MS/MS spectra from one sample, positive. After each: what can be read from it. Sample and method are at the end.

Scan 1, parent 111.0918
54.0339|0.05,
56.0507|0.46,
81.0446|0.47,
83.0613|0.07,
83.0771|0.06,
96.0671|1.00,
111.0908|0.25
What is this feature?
Ion formula C6H11N2+; adduct and structure open. Retention 476 s.
Annotated peaks: 54.0339 C3H4N+; 81.0446 C4H5N2+; 111.0908 C6H11N2+ (precursor)

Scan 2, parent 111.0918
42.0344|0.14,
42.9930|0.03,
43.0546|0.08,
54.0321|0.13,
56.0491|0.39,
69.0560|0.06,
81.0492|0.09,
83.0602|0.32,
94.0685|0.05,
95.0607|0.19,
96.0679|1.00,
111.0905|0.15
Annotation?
Ion formula C6H11N2+; adduct and structure open. Likely class: Azoles. Retention 468 s.
Annotated peaks: 42.0344 C2H4N+; 43.0546 C3H7+; 56.0491 C3H6N+; 83.0602 C4H7N2+; 95.0607 C5H7N2+; 111.0905 C6H11N2+ (precursor)

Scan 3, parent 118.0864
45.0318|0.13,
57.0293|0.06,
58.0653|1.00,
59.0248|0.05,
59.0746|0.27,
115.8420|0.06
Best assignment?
Ion formula C5H12NO2+; adduct and structure open. Likely class: Carboxylic acids and derivatives. Retention 495 s.
Annotated peaks: 58.0653 C3H8N+

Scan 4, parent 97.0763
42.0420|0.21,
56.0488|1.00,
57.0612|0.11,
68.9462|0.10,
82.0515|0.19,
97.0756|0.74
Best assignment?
Ion formula C5H9N2+; adduct and structure open. Retention 488 s.
Annotated peaks: 56.0488 C3H6N+; 97.0756 C5H9N2+ (precursor)

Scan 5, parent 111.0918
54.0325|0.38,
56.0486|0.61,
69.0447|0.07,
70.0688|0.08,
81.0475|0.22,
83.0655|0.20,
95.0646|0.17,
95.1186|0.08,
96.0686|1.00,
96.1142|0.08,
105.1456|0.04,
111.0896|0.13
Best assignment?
Ion formula C6H11N2+; adduct and structure open. Retention 492 s.
Annotated peaks: 56.0486 C3H6N+; 69.0447 C3H5N2+

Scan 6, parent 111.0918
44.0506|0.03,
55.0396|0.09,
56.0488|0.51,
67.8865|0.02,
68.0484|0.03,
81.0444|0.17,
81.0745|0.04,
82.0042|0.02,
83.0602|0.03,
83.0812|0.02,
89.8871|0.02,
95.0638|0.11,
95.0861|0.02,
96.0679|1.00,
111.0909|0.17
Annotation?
Ion formula C6H11N2+; adduct and structure open. Likely class: Azoles. Retention 484 s.
Annotated peaks: 56.0488 C3H6N+; 81.0444 C4H5N2+; 111.0909 C6H11N2+ (precursor)

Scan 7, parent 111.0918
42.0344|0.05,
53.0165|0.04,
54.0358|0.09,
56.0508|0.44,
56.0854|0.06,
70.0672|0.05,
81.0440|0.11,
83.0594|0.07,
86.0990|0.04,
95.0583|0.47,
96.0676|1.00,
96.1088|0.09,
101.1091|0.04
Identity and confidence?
Ion formula C6H11N2+; adduct and structure open. Likely class: Azoles. Retention 443 s.
Annotated peaks: 42.0344 C2H4N+; 81.0440 C4H5N2+; 83.0594 C4H7N2+

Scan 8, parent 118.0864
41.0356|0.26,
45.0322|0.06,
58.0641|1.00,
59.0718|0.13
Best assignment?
Ion formula C5H12NO2+; adduct and structure open. Likely class: Carboxylic acids and derivatives. Retention 447 s.
Annotated peaks: 58.0641 C3H8N+

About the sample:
Sample origin: Mus musculus
Sample: method: Q-TOF positive mode, MS/MS, CSH column
Project: Metabolomics Workbench ST000321 - GNPS - Effects of LGG on current drinkers gut metabolism
Accession: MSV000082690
